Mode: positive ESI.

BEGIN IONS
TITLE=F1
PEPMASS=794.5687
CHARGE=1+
146.9814 5
164.0092 5
184.0731 100 C5H15NO4P+
185.0765 8
650.5209 7
651.5265 7
653.5504 30 C43H73O4+
654.5558 14
655.5568 4
794.5698 4 C45H81NO8P+ precursor
END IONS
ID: Composition C45H81NO8P+; not identified further. Likely class: Glycerophospholipids. Confidence 0.99. RT = 10.4 min

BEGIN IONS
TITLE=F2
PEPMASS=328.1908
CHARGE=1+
103.0547 36 C8H7+
131.0489 100 C9H7O+
132.0517 13
152.1089 8
161.0603 23 C10H9O2+
162.0621 3
167.1300 8
282.2809 4
END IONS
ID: Composition C20H26NO3+; not identified further. Confidence 1.00. RT = 7.0 min

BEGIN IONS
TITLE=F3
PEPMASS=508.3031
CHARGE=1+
83.0846 6 C6H11+
95.0859 5 C7H11+
104.1072 15 C5H14NO+
121.1002 6 C9H13+
149.1317 5 C11H17+
184.0733 16 C5H15NO4P+
339.2888 17 C21H39O3+
367.2839 100 C22H39O4+
368.2878 34
506.3633 6
END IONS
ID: Composition C24H47NO8P+; not identified further. Confidence 1.00. RT = 7.4 min

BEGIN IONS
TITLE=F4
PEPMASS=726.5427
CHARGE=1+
146.9816 20
184.0734 80 C5H15NO4P+
337.2735 100 C21H37O3+
338.2776 28
339.2891 15 C21H39O3+
390.2771 18 C20H41NO4P+
585.5216 12 C39H69O3+
589.5196 41 C38H69O4+
590.5236 12
669.4484 13
END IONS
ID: Composition C41H77NO7P+; not identified further. Likely class: Glycerophospholipids. Confidence 0.99. RT = 10.0 min

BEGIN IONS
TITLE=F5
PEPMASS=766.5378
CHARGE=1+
164.0076 31
184.0732 100 C5H15NO4P+
185.0793 19
195.0032 51
337.2749 16 C21H37O3+
339.2888 20 C21H39O3+
457.2313 17
599.5031 31 C39H67O4+
625.5192 70 C41H69O4+
626.5234 34
END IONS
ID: Composition C43H77NO8P+; not identified further. Likely class: Glycerophospholipids. Confidence 0.90. RT = 8.2 min

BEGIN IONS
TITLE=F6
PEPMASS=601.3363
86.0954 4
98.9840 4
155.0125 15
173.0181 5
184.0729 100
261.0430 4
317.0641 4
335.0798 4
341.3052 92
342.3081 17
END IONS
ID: Not annotated. RT = 7.5 min

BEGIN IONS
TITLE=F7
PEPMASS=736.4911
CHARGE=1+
121.1010 9 C9H13+
135.1171 6 C10H15+
184.0730 13 C5H15NO4P+
261.2214 8 C18H29O+
304.2623 8 C20H34NO+
335.2579 7 C21H35O3+
433.2346 6 C21H38O7P+
595.4724 100 C39H63O4+
596.4752 49
597.4805 8
END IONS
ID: Composition C41H71NO8P+; not identified further. Likely class: Glycerophospholipids. Confidence 1.00. RT = 9.7 min

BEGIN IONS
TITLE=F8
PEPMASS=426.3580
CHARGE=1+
85.0286 100 C4H5O2+
86.0320 4
95.0863 4 C7H11+
135.1152 5
144.1016 13 C7H14NO2+
324.3256 6
367.2859 10
426.3571 88 C25H48NO4+ precursor
END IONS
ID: C25H47NO4, seen as [M+H]+: CAR 18:1. The chain is known only by its carbons and double bonds. RT = 7.7 min

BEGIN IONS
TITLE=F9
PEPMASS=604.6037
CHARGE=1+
137.0565 5
252.2696 7
253.2690 6
264.2701 100
265.2711 27
282.2787 15 C18H36NO+
299.2184 9
366.3081 5
487.3707 5
601.5378 6
END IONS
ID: ceramide; Cer 18:1;O2/22:0; C40H79NO3; [M+H-H2O]+. RT = 11.8 min

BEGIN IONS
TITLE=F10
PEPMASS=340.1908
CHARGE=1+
103.0535 18 C8H7+
112.0756 74 C6H10NO+
131.0491 100 C9H7O+
132.0521 9
138.0920 16 C8H12NO+
161.0589 33 C10H9O2+
164.1074 31 C10H14NO+
178.1239 7
179.1300 54 C11H17NO+•
340.1909 22 C21H26NO3+ precursor
END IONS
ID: Composition C21H26NO3+; not identified further. Likely class: Benzodioxoles. Confidence 0.99. RT = 7.2 min

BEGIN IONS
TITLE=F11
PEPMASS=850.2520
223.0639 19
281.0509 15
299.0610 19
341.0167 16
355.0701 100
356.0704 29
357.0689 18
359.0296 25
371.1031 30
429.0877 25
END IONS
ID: Unknown. RT = 11.0 min

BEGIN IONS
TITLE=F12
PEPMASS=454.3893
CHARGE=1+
83.0872 5
85.0282 94 C4H5O2+
86.0329 4
109.1026 6
121.1025 6
144.1015 9 C7H14NO2+
184.0713 4
337.2034 5
395.3175 8
454.3889 100 C27H52NO4+ precursor
END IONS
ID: CAR 20:1, C27H51NO4, [M+H]+; acylcarnitine by its class-specific fragments. RT = 8.3 min

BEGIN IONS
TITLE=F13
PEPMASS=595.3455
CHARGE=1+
329.0848 1 C12H18NaO9+
451.3020 3 C24H44NaO6+
452.3083 1
523.3254 26
524.3252 8
525.3306 2
593.4086 1
595.3453 100 C30H52NaO10+ precursor
END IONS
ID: Ion C30H52NaO10+, likely [M+Na]+ of C30H52O10; structure open. Likely class: Carboxylic acids and derivatives. Confidence 0.97. RT = 10.0 min.
Structure candidates for C30H52O10 [M+Na]+, most likely first: CC(C)CCCCCCCCCCCCCCC(=O)OC(C)C(=O)OC(C)C(=O)OC(C)C(=O)OC(C)C(=O)O: 0.23 | CCCCCCCCCCCCCCCCCC(=O)OC(C)C(=O)OC(C)C(=O)OC(C)C(=O)OC(C)C(=O)O: 0.15 | other: 0.62

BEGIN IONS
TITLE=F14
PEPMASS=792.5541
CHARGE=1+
184.0731 100 C5H15NO4P+
185.0760 11
186.0773 4
651.5349 34 C43H71O4+
652.5364 19
653.5406 4
END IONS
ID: Composition C45H79NO8P+; not identified further. Likely class: Glycerophospholipids. Confidence 0.97. RT = 9.8 min

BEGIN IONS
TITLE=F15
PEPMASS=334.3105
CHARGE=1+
79.0530 4
81.0699 10 C6H9+
93.0708 4 C7H9+
95.0850 8 C7H11+
98.0607 6 C5H8NO+
107.0853 6 C8H11+
109.1009 9 C8H13+
110.0581 3
154.1222 6 C9H16NO+
334.3097 100 C22H40NO+ precursor
END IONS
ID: Composition C22H40NO+; not identified further. Confidence 0.99. RT = 9.1 min

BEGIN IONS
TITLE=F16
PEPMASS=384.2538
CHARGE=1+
123.0425 6
131.0496 18 C9H7O+
135.0437 100 C8H7O2+
136.0479 5
145.0638 7 C10H9O+
161.0580 9
173.0604 8 C11H9O2+
187.0736 6
283.1689 5 C19H23O2+
384.2520 19 C24H34NO3+ precursor
END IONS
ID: C24H33NO3, seen as [M+H]+. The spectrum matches guineensine, CC(C)CNC(=O)C=CC=CCCCCCCC=Cc1ccc2c(c1)OCO2 (MSI level 2). Branching and double-bond position are not determined by this spectrum. RT = 8.1 min

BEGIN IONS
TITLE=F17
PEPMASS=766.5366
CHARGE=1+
120.9653 16
184.0738 99 C5H15NO4P+
195.0032 27
339.2873 21
433.2302 24
457.2311 20
597.4890 20 C39H65O4+
623.5000 22 C34H72O7P+
625.5182 100 C41H69O4+
626.5239 49
END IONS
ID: Composition C43H77NO8P+; not identified further. Likely class: Glycerophospholipids. Confidence 0.90. RT = 8.6 min

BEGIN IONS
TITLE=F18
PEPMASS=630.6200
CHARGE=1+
135.1171 3
217.1042 4
252.2687 10 C17H34N+
264.2692 100 C18H34N+
265.2737 16
267.1159 4
281.1424 4
282.2822 13
283.2814 4
309.1319 3
END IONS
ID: [M+H-H2O]+ of Cer 18:1;O2/24:1, C42H81NO3 (rule-based lipid annotation). RT = 11.7 min

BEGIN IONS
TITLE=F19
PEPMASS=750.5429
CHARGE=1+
184.0731 100 C5H15NO4P+
313.2736 15 C19H37O3+
361.2742 57 C23H37O3+
362.2781 16
364.2621 18
387.2887 96 C25H39O3+
388.2927 31
390.2773 14 C20H41NO4P+
573.4866 21 C37H65O4+
609.5242 17 C41H69O3+
END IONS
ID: Composition C43H77NO7P+; not identified further. Confidence 1.00. RT = 9.4 min

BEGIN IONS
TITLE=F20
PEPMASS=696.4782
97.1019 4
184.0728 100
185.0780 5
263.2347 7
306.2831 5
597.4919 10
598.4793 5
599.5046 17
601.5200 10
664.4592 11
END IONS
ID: Unassigned. RT = 8.5 min

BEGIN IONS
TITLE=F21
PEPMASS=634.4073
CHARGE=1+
109.1011 18 C8H13+
111.1186 5
155.1052 18
180.1398 5
184.0719 27
265.2521 12 C18H33O+
266.2590 5
493.3897 100 C30H53O5+
494.3944 42
616.3843 5
END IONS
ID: Composition C32H61NO9P+; not identified further. Likely class: Glycerophospholipids. Confidence 0.98. RT = 8.2 min

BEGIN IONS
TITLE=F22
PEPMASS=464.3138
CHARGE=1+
123.1141 5
142.0262 4
155.0117 6
292.3009 100 C20H38N+
293.3024 19
310.3089 25
311.3117 7
390.2854 4
446.3064 6
464.3089 6 C23H47NO6P+ precursor
END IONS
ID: Ion C23H47NO6P+, likely [M+H]+ of C23H46NO6P; structure open. Likely class: Glycerophospholipids. Confidence 0.98. RT = 7.4 min.
Structure candidates for C23H46NO6P [M+H]+, most likely first: CCCCCC=CCC=CCCCCCCCCNCCOP(=O)(O)OCC(O)CO (in silico): 0.14 | other: 0.86

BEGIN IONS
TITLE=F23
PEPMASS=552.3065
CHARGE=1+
120.9638 7
184.0749 21 C12H10NO+
195.0015 10
389.3062 17 C25H41O3+
411.2893 7
429.2973 10
491.2509 16
509.2620 100 C25H43NaO7P+ loss of C2H5N
510.2670 37
552.3030 15 C27H48NNaO7P+ precursor
END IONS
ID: Composition C27H48NNaO7P+; not identified further. Likely class: Glycerophospholipids. Confidence 0.99. RT = 7.3 min

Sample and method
Source given for the study: food metagenome
Mass spectrometer: maXis
Preparation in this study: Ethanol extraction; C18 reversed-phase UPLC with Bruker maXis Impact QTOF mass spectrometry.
Run details: extract: ethanol; material: food; method: C18 RP-UPLC, Bruker maXis Impact QTOF
Title: ONR - Human Diet - QTOF
Keywords: food
Accession: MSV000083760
